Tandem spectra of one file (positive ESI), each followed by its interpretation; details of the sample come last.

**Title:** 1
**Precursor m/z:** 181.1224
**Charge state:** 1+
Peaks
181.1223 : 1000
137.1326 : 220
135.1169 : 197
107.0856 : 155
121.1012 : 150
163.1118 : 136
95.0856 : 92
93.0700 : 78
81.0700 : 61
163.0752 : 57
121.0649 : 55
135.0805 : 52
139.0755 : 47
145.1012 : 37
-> Formula C11H16O2, ion [M+H]+. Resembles Dihydroactinidiolide (CC1(C)CCCC2(C)OC(=O)C=C12) but not peak for peak; possibly an isomer. Observed at 277 s.
Annotated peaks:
- 181.1223 = C11H17O2+ precursor
- 163.1118 = C11H15O+ (loss of H2O)
- 145.1012 = C11H13+ (loss of 2 H2O)
- 139.0755 = C8H11O2+ (loss of C3H6)
- 137.1326 = C10H17+ (loss of CO2)
- 135.1169 = C10H15+ (loss of CH2O2)
- 121.0649 = C8H9O+ (loss of C3H8O)
- 107.0856 = C8H11+ (loss of C3H6O2)
- 95.0856 = C7H11+ (loss of C4H6O2)
- 93.0700 = C7H9+ (loss of C4H8O2)
- 81.0700 = C6H9+

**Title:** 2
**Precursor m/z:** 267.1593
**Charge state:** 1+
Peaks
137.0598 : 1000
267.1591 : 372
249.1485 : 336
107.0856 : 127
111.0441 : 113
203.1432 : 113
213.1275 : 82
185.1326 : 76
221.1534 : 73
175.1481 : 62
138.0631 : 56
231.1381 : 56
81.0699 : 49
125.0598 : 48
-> Ion formula C15H23O4+; adduct and structure open. Confidence 1.00. Observed at 270 s.
Annotated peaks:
- 267.1591 = C15H23O4+ precursor
- 249.1485 = C15H21O3+ (loss of H2O)
- 231.1381 = C15H19O2+ (loss of 2 H2O)
- 221.1534 = C14H21O2+ (loss of CH2O2)
- 213.1275 = C15H17O+ (loss of 3 H2O)
- 203.1432 = C14H19O+ (loss of CH2O2 + H2O)
- 185.1326 = C14H17+ (loss of CH6O4)
- 175.1481 = C13H19+ (loss of C2H4O4)
- 137.0598 = C8H9O2+
- 125.0598 = C7H9O2+
- 111.0441 = C6H7O2+
- 107.0856 = C8H11+
- 81.0699 = C6H9+

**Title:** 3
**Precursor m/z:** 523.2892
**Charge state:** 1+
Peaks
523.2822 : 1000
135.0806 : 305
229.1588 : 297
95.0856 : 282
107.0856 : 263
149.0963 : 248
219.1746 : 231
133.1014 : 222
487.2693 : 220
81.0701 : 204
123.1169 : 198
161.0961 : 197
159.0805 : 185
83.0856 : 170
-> No annotation. Observed at 284 s.

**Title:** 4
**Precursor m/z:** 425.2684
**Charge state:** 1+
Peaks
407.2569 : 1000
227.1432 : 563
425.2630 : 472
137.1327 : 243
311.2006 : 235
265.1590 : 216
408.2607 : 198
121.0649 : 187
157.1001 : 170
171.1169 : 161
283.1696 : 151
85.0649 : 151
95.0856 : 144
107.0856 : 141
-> Ion formula C27H37O4+; adduct and structure open. Confidence 0.93. Observed at 282 s.
Annotated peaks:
- 407.2569 = C27H35O3+ (loss of H2O)
- 311.2006 = C21H27O2+
- 283.1696 = C19H23O2+
- 265.1590 = C19H21O+
- 227.1432 = C16H19O+
- 171.1169 = C13H15+
- 137.1327 = C10H17+
- 121.0649 = C8H9O+
- 107.0856 = C8H11+
- 95.0856 = C7H11+
- 85.0649 = C5H9O+

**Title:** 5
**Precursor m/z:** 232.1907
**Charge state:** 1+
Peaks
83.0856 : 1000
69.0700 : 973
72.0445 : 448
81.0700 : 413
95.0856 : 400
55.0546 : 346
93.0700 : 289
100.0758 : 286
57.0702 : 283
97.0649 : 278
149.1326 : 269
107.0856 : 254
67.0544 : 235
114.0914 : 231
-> Ion formula C12H26NO3+; adduct and structure open. Confidence 0.91. Observed at 274 s.
Annotated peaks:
- 149.1326 = C11H17+ (loss of CH9NO3)
- 114.0914 = C6H12NO+
- 107.0856 = C8H11+
- 100.0758 = C5H10NO+
- 97.0649 = C6H9O+
- 95.0856 = C7H11+
- 93.0700 = C7H9+
- 83.0856 = C6H11+
- 81.0700 = C6H9+
- 72.0445 = C3H6NO+
- 69.0700 = C5H9+
- 67.0544 = C5H7+
- 57.0702 = C4H9+
- 55.0546 = C4H7+

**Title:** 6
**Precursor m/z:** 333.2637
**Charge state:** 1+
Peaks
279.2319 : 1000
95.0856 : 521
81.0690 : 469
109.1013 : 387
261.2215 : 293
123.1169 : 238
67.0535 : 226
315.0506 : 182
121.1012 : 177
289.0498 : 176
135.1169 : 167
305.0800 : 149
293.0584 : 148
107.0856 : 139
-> Ion C18H37O5+, likely [M+H]+ of C18H36O5; structure open. Confidence 0.96. Observed at 275 s.
Annotated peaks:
- 279.2319 = C18H31O2+ (loss of 3 H2O)
- 261.2215 = C18H29O+ (loss of H8O4)
- 135.1169 = C10H15+
- 109.1013 = C8H13+
- 107.0856 = C8H11+
- 95.0856 = C7H11+
- 81.0690 = C6H9+
- 67.0535 = C5H7+

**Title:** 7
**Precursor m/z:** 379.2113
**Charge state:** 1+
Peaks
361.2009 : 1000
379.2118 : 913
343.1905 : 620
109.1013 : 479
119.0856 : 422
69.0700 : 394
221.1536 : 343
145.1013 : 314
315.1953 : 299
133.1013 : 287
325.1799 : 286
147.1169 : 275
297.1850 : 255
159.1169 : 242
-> Ion formula C21H31O6+; adduct and structure open. Confidence 0.99. Observed at 282 s.
Annotated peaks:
- 379.2118 = C21H31O6+ precursor
- 361.2009 = C21H29O5+ (loss of H2O)
- 343.1905 = C21H27O4+ (loss of 2 H2O)
- 325.1799 = C21H25O3+ (loss of 3 H2O)
- 315.1953 = C20H27O3+ (loss of CH2O2 + H2O)
- 297.1850 = C20H25O2+ (loss of CH6O4)
- 221.1536 = C14H21O2+
- 159.1169 = C12H15+
- 147.1169 = C11H15+
- 145.1013 = C11H13+
- 119.0856 = C9H11+
- 109.1013 = C8H13+
- 69.0700 = C5H9+

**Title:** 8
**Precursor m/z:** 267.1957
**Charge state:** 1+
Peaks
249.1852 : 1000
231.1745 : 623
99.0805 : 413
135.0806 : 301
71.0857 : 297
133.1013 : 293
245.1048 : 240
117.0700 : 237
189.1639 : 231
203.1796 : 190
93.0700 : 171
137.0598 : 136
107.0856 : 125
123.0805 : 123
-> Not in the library, but it fragments like FA 18:2;O offset by -30.0470 = -C2H6. That gives C16H26O3 ([M+H]+). Treat the relationship as a lead only. Observed at 279 s.
Annotated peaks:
- 249.1852 = C16H25O2+ (loss of H2O)
- 231.1745 = C16H23O+ (loss of 2 H2O)
- 203.1796 = C15H23+ (loss of CH2O2 + H2O)
- 135.0806 = C9H11O+
- 123.0805 = C8H11O+
- 117.0700 = C9H9+
- 107.0856 = C8H11+
- 99.0805 = C6H11O+
- 93.0700 = C7H9+

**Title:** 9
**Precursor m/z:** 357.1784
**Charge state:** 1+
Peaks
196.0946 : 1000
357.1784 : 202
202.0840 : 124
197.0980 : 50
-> Ion C18H26N2NaO4+, likely [M+Na]+ of C18H26N2O4; structure open. Confidence 1.00. Observed at 265 s.
Annotated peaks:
- 357.1784 = C18H26N2NaO4+ precursor
- 202.0840 = C10H13NNaO2+
- 196.0946 = C8H15NNaO3+
Candidates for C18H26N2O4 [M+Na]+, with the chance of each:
- Simplicilliumtide H, CCC(C)C(NC(C)=O)C(=O)N(C)C(Cc1ccccc1)C(=O)O, p=28%
- CC(=O)NC(CC(C)C)C(=O)N(C)C(Cc1ccccc1)C(=O)O (in silico), p=10%
- CC(NC(=O)C(C)(C)C)C(=O)N(C)C(Cc1ccccc1)C(=O)O, p=6%
- something else, p=56%

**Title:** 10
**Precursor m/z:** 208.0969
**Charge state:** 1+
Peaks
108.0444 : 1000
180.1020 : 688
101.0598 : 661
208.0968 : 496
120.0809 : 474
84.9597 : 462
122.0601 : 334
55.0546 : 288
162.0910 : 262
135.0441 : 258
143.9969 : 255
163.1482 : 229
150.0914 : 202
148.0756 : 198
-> Ion formula C11H14NO3+; adduct and structure open. Confidence 0.99. Observed at 282 s.
Annotated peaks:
- 208.0968 = C11H14NO3+ precursor
- 180.1020 = C10H14NO2+ (loss of CO)
- 162.0910 = C10H12NO+ (loss of CH2O2)
- 150.0914 = C9H12NO+ (loss of C2H2O2)
- 148.0756 = C9H10NO+ (loss of C2H4O2)
- 135.0441 = C8H7O2+ (loss of C3H7NO)
- 122.0601 = C7H8NO+ (loss of C4H6O2)
- 120.0809 = C8H10N+ (loss of C3H4O3)
- 108.0444 = C6H6NO+
- 101.0598 = C5H9O2+
- 55.0546 = C4H7+
Candidates, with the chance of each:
- 5-[2-formyl-5-(hydroxymethyl)pyrrol-1-yl]pentanoic acid, O=Cc1ccc(CO)n1CCCCC(=O)O as [M+H-H2O]+ (in silico), p=6%
- CC(C)C1C(=O)OCc2ccc(C=O)n21 as [M+H]+, p=6%
- CC(CC(=O)O)Cn1c(C=O)ccc1CO as [M+H-H2O]+ (in silico), p=3%
- something else, p=85%

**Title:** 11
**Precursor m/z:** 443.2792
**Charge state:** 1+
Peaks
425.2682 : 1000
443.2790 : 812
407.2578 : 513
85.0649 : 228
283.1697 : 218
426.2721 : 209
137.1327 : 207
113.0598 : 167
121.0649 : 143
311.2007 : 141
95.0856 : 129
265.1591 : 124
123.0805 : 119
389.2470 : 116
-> Ion formula C27H39O5+; adduct and structure open. Confidence 1.00. Observed at 279 s.
Annotated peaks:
- 443.2790 = C27H39O5+ precursor
- 425.2682 = C27H37O4+ (loss of H2O)
- 407.2578 = C27H35O3+ (loss of 2 H2O)
- 389.2470 = C27H33O2+ (loss of 3 H2O)
- 311.2007 = C21H27O2+
- 283.1697 = C19H23O2+
- 265.1591 = C19H21O+
- 137.1327 = C10H17+
- 123.0805 = C8H11O+
- 121.0649 = C8H9O+
- 113.0598 = C6H9O2+
- 95.0856 = C7H11+
- 85.0649 = C5H9O+

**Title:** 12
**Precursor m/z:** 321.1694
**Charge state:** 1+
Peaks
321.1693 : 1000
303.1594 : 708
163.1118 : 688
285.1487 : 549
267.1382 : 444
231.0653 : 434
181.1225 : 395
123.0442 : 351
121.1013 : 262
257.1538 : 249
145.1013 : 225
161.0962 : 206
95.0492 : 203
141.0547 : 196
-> Ion C18H25O5+, likely [M+H]+ of C18H24O5; structure open. Confidence 0.96. Observed at 280 s.
Annotated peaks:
- 321.1693 = C18H25O5+ precursor
- 303.1594 = C18H23O4+ (loss of H2O)
- 285.1487 = C18H21O3+ (loss of 2 H2O)
- 267.1382 = C18H19O2+ (loss of 3 H2O)
- 257.1538 = C17H21O2+ (loss of CH2O2 + H2O)
- 181.1225 = C11H17O2+
- 163.1118 = C11H15O+
- 161.0962 = C11H13O+
- 145.1013 = C11H13+
- 141.0547 = C7H9O3+
- 123.0442 = C7H7O2+
- 95.0492 = C6H7O+
Candidates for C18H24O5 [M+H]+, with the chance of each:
- CC12CCC3C(CCC4(O)C(O)C(=O)C=CC34O)C1CCC2=O, p=4%
- Tricycloalternarene L, CC(CCC(=O)O)C1=CCC2(C)OC3=C(CC12)C(=O)CCC3O, p=3%
- Tricycloalternarene a, CC(CCC(=O)O)C1=CCC2(C)OC3=C(CC12)C(=O)C(O)CC3, p=3%
- something else, p=90%

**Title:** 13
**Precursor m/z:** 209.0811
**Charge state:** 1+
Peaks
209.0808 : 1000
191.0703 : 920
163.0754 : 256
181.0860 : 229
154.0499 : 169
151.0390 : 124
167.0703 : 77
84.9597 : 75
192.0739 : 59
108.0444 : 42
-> Ion C11H13O4+, likely [M+H]+ of C11H12O4; structure open. Confidence 0.85. Observed at 285 s.
Annotated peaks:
- 209.0808 = C11H13O4+ precursor
- 191.0703 = C11H11O3+ (loss of H2O)
- 181.0860 = C10H13O3+ (loss of CO)
- 167.0703 = C9H11O3+ (loss of C2H2O)
- 163.0754 = C10H11O2+ (loss of CH2O2)
- 151.0390 = C8H7O3+ (loss of C3H6O)
Candidates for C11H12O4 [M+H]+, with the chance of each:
- 6-Methoxymellein, COc1cc(O)c2c(c1)CC(C)OC2=O, p=6%
- Monaschromone, Cc1c(O)cc2c(c1O)C(=O)OC(C)C2, p=4%
- 2,4-dihydroxy-3-methyl-6-(2-oxopropyl)benzaldehyde, CC(=O)Cc1cc(O)c(C)c(O)c1C=O, p=3%
- something else, p=87%

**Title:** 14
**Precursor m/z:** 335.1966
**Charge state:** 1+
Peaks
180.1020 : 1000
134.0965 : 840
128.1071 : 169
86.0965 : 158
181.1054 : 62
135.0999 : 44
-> Ion formula C18H27N2O4+; adduct and structure open. Class: Carboxylic acids and derivatives. Confidence 1.00. Observed at 265 s.
Annotated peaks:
- 180.1020 = C10H14NO2+
- 134.0965 = C9H12N+
- 128.1071 = C7H14NO+
- 86.0965 = C5H12N+

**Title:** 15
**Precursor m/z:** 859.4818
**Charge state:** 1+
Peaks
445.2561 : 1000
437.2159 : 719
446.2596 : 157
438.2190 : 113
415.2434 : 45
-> No annotation. Observed at 274 s.

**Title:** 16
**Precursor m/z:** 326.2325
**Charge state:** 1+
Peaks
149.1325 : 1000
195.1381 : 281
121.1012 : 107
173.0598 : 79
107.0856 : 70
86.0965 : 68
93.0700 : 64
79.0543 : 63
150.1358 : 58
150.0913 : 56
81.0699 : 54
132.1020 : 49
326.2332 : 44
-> Ion formula C18H32NO4+; adduct and structure open. Confidence 1.00. Observed at 266 s.
Annotated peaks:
- 326.2332 = C18H32NO4+ precursor
- 195.1381 = C12H19O2+
- 173.0598 = C11H9O2+
- 150.0913 = C9H12NO+
- 149.1325 = C11H17+
- 132.1020 = C6H14NO2+
- 107.0856 = C8H11+
- 93.0700 = C7H9+
- 86.0965 = C5H12N+
- 81.0699 = C6H9+
- 79.0543 = C6H7+

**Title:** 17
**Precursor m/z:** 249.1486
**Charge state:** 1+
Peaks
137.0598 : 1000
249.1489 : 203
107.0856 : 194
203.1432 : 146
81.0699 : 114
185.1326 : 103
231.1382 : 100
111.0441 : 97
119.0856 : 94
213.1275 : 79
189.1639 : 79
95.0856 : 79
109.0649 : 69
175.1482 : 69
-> Ion formula C15H21O3+; adduct and structure open. Confidence 1.00. Observed at 271 s.
Annotated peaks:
- 249.1489 = C15H21O3+ precursor
- 231.1382 = C15H19O2+ (loss of H2O)
- 213.1275 = C15H17O+ (loss of 2 H2O)
- 203.1432 = C14H19O+ (loss of CH2O2)
- 185.1326 = C14H17+ (loss of CH2O2 + H2O)
- 175.1482 = C13H19+ (loss of C2H2O3)
- 137.0598 = C8H9O2+
- 119.0856 = C9H11+
- 111.0441 = C6H7O2+
- 109.0649 = C7H9O+
- 107.0856 = C8H11+
- 95.0856 = C7H11+
- 81.0699 = C6H9+

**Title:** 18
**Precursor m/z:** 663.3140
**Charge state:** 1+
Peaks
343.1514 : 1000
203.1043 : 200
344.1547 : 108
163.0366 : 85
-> Ion formula C36H48NaO10+; adduct and structure open. Confidence 0.92. Observed at 271 s.
Annotated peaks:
- 343.1514 = C18H24NaO5+
- 203.1043 = C11H16NaO2+
- 163.0366 = C7H8NaO3+

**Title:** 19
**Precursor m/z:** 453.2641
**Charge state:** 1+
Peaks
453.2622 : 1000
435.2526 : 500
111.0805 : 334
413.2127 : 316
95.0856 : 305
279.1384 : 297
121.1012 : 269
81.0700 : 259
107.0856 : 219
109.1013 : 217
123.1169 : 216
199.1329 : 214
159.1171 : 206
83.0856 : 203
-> Ion formula C28H37O5+; adduct and structure open. Confidence 0.95. Observed at 266 s.
Annotated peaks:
- 453.2622 = C28H37O5+ precursor
- 435.2526 = C28H35O4+ (loss of H2O)
- 279.1384 = C19H19O2+
- 199.1329 = C11H19O3+
- 159.1171 = C12H15+
- 111.0805 = C7H11O+
- 109.1013 = C8H13+
- 107.0856 = C8H11+
- 95.0856 = C7H11+
- 83.0856 = C6H11+
- 81.0700 = C6H9+

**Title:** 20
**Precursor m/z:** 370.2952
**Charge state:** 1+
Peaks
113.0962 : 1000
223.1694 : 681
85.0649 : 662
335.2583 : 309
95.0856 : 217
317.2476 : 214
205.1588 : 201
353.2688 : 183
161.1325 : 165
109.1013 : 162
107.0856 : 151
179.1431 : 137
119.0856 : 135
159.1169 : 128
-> Ion C21H40NO4+, likely [M+NH4]+ of C21H36O4; structure open. Confidence 0.98. Observed at 271 s.
Annotated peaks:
- 353.2688 = C21H37O4+ (loss of NH3)
- 335.2583 = C21H35O3+ (loss of H2O + NH3)
- 317.2476 = C21H33O2+ (loss of 2 H2O + NH3)
- 223.1694 = C14H23O2+
- 179.1431 = C12H19O+
- 161.1325 = C12H17+
- 159.1169 = C12H15+
- 119.0856 = C9H11+
- 113.0962 = C7H13O+
- 109.1013 = C8H13+
- 107.0856 = C8H11+
- 95.0856 = C7H11+
- 85.0649 = C5H9O+

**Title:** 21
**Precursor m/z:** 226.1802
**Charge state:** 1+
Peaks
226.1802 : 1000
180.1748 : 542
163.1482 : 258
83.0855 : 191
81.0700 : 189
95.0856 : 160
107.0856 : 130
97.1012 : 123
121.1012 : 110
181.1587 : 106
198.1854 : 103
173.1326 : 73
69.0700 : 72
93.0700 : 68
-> Ion formula C13H24NO2+; adduct and structure open. Confidence 1.00. Observed at 272 s.
Annotated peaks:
- 226.1802 = C13H24NO2+ precursor
- 198.1854 = C12H24NO+ (loss of CO)
- 181.1587 = C12H21O+ (loss of CH3NO)
- 180.1748 = C12H22N+ (loss of CH2O2)
- 173.1326 = C13H17+ (loss of 2 H2O + NH3)
- 163.1482 = C12H19+ (loss of CH5NO2)
- 107.0856 = C8H11+
- 97.1012 = C7H13+
- 95.0856 = C7H11+
- 93.0700 = C7H9+
- 83.0855 = C6H11+
- 81.0700 = C6H9+
- 69.0700 = C5H9+

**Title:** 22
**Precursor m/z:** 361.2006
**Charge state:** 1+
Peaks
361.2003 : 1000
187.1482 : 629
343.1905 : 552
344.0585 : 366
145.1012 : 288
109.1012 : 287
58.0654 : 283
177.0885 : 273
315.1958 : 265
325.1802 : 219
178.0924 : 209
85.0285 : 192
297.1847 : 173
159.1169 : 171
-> Ion formula C21H29O5+; adduct and structure open. Confidence 1.00. Observed at 274 s.
Annotated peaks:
- 361.2003 = C21H29O5+ precursor
- 343.1905 = C21H27O4+ (loss of H2O)
- 325.1802 = C21H25O3+ (loss of 2 H2O)
- 315.1958 = C20H27O3+ (loss of CH2O2)
- 297.1847 = C20H25O2+ (loss of CH2O2 + H2O)
- 187.1482 = C14H19+
- 159.1169 = C12H15+
- 145.1012 = C11H13+
- 109.1012 = C8H13+
- 85.0285 = C4H5O2+

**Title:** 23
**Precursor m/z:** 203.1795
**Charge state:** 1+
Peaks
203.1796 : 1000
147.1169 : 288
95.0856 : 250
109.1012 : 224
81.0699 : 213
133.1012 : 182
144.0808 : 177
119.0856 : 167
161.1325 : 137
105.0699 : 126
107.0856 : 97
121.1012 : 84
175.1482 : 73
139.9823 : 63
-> Ion formula C15H23+; adduct and structure open. Confidence 1.00. Observed at 267 s.
Annotated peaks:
- 203.1796 = C15H23+ precursor
- 175.1482 = C13H19+ (loss of C2H4)
- 161.1325 = C12H17+ (loss of C3H6)
- 147.1169 = C11H15+ (loss of C4H8)
- 119.0856 = C9H11+ (loss of C6H12)
- 109.1012 = C8H13+ (loss of C7H10)
- 107.0856 = C8H11+ (loss of C7H12)
- 105.0699 = C8H9+ (loss of C7H14)
- 95.0856 = C7H11+
- 81.0699 = C6H9+

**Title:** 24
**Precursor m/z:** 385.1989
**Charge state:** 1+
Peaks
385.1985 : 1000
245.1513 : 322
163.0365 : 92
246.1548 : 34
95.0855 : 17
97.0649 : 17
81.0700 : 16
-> Ion C21H30NaO5+, likely [M+Na]+ of C21H30O5; structure open. Confidence 0.93. Observed at 284 s.
Annotated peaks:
- 385.1985 = C21H30NaO5+ precursor
- 245.1513 = C14H22NaO2+
- 163.0365 = C7H8NaO3+
- 97.0649 = C6H9O+
- 95.0855 = C7H11+
- 81.0700 = C6H9+

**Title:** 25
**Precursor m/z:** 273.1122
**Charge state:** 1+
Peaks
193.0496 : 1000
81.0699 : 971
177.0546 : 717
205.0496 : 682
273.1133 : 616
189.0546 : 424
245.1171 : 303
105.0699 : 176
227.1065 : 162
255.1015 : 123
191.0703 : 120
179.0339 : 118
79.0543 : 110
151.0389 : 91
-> Ion formula C16H17O4+; adduct and structure open. Confidence 1.00. Observed at 263 s.
Annotated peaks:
- 273.1133 = C16H17O4+ precursor
- 255.1015 = C16H15O3+ (loss of H2O)
- 245.1171 = C15H17O3+ (loss of CO)
- 227.1065 = C15H15O2+ (loss of CH2O2)
- 205.0496 = C11H9O4+ (loss of C5H8)
- 193.0496 = C10H9O4+ (loss of C6H8)
- 191.0703 = C11H11O3+ (loss of C5H6O)
- 189.0546 = C11H9O3+ (loss of C5H8O)
- 179.0339 = C9H7O4+ (loss of C7H10)
- 177.0546 = C10H9O3+ (loss of C6H8O)
- 151.0389 = C8H7O3+
- 105.0699 = C8H9+
- 81.0699 = C6H9+
- 79.0543 = C6H7+

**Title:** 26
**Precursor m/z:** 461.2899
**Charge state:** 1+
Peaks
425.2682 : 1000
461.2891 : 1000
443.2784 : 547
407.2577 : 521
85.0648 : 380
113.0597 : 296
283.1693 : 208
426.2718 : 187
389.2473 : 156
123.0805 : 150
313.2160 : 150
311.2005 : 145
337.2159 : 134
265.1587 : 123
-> Ion formula C27H41O6+; adduct and structure open. Confidence 1.00. Observed at 286 s.
Annotated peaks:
- 461.2891 = C27H41O6+ precursor
- 443.2784 = C27H39O5+ (loss of H2O)
- 425.2682 = C27H37O4+ (loss of 2 H2O)
- 407.2577 = C27H35O3+ (loss of 3 H2O)
- 389.2473 = C27H33O2+ (loss of H8O4)
- 313.2160 = C21H29O2+
- 311.2005 = C21H27O2+
- 283.1693 = C19H23O2+
- 123.0805 = C8H11O+
- 113.0597 = C6H9O2+
- 85.0648 = C5H9O+

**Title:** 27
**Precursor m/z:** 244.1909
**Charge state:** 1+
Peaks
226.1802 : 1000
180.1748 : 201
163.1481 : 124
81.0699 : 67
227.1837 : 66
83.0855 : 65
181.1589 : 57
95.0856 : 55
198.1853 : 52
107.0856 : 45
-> Ion C13H26NO3+, likely [M+H]+ of C13H25NO3; structure open. Confidence 0.99. Observed at 271 s.
Annotated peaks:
- 226.1802 = C13H24NO2+ (loss of H2O)
- 198.1853 = C12H24NO+ (loss of CH2O2)
- 181.1589 = C12H21O+ (loss of CH5NO2)
- 180.1748 = C12H22N+ (loss of CH2O2 + H2O)
- 163.1481 = C12H19+ (loss of CH7NO3)
- 107.0856 = C8H11+
- 95.0856 = C7H11+
- 83.0855 = C6H11+
- 81.0699 = C6H9+
Candidates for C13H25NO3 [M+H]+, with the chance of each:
- 13-amino-13-oxotridecanoic acid, NC(=O)CCCCCCCCCCCC(=O)O (in silico), p=21%
- something else, p=79%

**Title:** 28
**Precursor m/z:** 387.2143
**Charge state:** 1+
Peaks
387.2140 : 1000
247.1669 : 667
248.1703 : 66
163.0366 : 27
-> Ion C21H32NaO5+, likely [M+Na]+ of C21H32O5; structure open. Confidence 0.98. Observed at 269 s.
Annotated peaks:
- 387.2140 = C21H32NaO5+ precursor
- 247.1669 = C14H24NaO2+
- 163.0366 = C7H8NaO3+
Candidates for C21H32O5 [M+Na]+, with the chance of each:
- Talarolutin B, CC1CC(=O)C2=C(O1)OC1(C)CCC3C(C)(C)C(O)CC(O)C3(C)C1C2, p=22%
- Tricycloalternarene 6a, CC(CCC(O)C(C)(C)O)C1=CCC2(C)OC3=C(CC12)C(=O)CCC3O, p=11%
- Tricycloalternarene E, CC(CO)CCCC(C)C1=CCC2(C)OC3=C(CC12O)C(=O)C(O)CC3, p=11%
- Tricycloalternarene 6b, CC(CCC(O)C(C)(C)O)C1=CCC2(C)OC3=C(CC12)C(=O)C(O)CC3, p=8%
- something else, p=48%

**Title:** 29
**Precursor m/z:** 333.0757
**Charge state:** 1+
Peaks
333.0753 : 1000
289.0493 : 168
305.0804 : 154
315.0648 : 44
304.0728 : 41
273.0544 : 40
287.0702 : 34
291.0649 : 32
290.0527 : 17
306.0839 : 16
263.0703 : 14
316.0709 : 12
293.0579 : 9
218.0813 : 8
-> Ion formula C20H13O5+; adduct and structure open. Confidence 0.99. Observed at 262 s.
Annotated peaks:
- 333.0753 = C20H13O5+ precursor
- 315.0648 = C20H11O4+ (loss of H2O)
- 305.0804 = C19H13O4+ (loss of CO)
- 304.0728 = C19H12O4+•
- 291.0649 = C18H11O4+ (loss of C2H2O)
- 287.0702 = C19H11O3+ (loss of CH2O2)
- 263.0703 = C17H11O3+ (loss of C3H2O2)

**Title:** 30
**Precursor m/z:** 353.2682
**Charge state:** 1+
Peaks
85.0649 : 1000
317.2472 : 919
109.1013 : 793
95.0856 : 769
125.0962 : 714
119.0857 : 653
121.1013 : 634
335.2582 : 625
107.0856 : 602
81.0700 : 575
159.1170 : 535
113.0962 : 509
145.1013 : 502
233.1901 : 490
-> Ion formula C21H37O4+; adduct and structure open. Confidence 1.00. Observed at 282 s.
Annotated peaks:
- 335.2582 = C21H35O3+ (loss of H2O)
- 317.2472 = C21H33O2+ (loss of 2 H2O)
- 233.1901 = C16H25O+
- 159.1170 = C12H15+
- 145.1013 = C11H13+
- 125.0962 = C8H13O+
- 119.0857 = C9H11+
- 113.0962 = C7H13O+
- 109.1013 = C8H13+
- 107.0856 = C8H11+
- 95.0856 = C7H11+
- 85.0649 = C5H9O+
- 81.0700 = C6H9+

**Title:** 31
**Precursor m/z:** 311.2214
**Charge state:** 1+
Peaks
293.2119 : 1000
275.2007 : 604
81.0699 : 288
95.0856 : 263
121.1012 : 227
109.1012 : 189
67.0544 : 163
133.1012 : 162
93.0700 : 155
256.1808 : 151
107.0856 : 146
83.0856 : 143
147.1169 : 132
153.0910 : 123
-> Ion formula C18H31O4+; adduct and structure open. Confidence 1.00. Observed at 271 s.
Annotated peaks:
- 293.2119 = C18H29O3+ (loss of H2O)
- 275.2007 = C18H27O2+ (loss of 2 H2O)
- 153.0910 = C9H13O2+
- 147.1169 = C11H15+
- 109.1012 = C8H13+
- 107.0856 = C8H11+
- 95.0856 = C7H11+
- 93.0700 = C7H9+
- 83.0856 = C6H11+
- 81.0699 = C6H9+
- 67.0544 = C5H7+

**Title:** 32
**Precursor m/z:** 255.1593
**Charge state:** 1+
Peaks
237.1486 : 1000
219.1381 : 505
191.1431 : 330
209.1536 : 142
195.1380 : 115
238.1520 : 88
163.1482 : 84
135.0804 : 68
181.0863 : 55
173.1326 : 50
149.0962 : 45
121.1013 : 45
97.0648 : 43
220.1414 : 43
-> Ion C14H23O4+, likely [M+H]+ of C14H22O4; structure open. Confidence 0.99. Observed at 267 s.
Annotated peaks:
- 237.1486 = C14H21O3+ (loss of H2O)
- 219.1381 = C14H19O2+ (loss of 2 H2O)
- 209.1536 = C13H21O2+ (loss of CH2O2)
- 195.1380 = C12H19O2+ (loss of C2H4O2)
- 191.1431 = C13H19O+ (loss of CH2O2 + H2O)
- 181.0863 = C10H13O3+ (loss of C4H10O)
- 173.1326 = C13H17+ (loss of CH6O4)
- 163.1482 = C12H19+ (loss of C2H4O4)
- 149.0962 = C10H13O+
- 135.0804 = C9H11O+
- 97.0648 = C6H9O+

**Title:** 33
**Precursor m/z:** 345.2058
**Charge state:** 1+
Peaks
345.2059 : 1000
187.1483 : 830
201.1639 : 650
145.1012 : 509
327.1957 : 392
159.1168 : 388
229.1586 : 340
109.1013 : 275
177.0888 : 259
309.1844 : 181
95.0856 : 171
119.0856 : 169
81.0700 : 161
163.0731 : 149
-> Ion formula C21H29O4+; adduct and structure open. Confidence 1.00. Observed at 276 s.
Annotated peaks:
- 345.2059 = C21H29O4+ precursor
- 327.1957 = C21H27O3+ (loss of H2O)
- 309.1844 = C21H25O2+ (loss of 2 H2O)
- 229.1586 = C16H21O+
- 201.1639 = C15H21+
- 187.1483 = C14H19+
- 159.1168 = C12H15+
- 145.1012 = C11H13+
- 119.0856 = C9H11+
- 109.1013 = C8H13+
- 95.0856 = C7H11+
- 81.0700 = C6H9+

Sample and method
Species: Alternaria
Mass spectrometer: Q Exactive
Material: fungal culture extract
Method: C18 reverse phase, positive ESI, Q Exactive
Time: 3 weeks
Extract: ethyl acetate
Project: Chemical and Genetic Fungal Diversity
MassIVE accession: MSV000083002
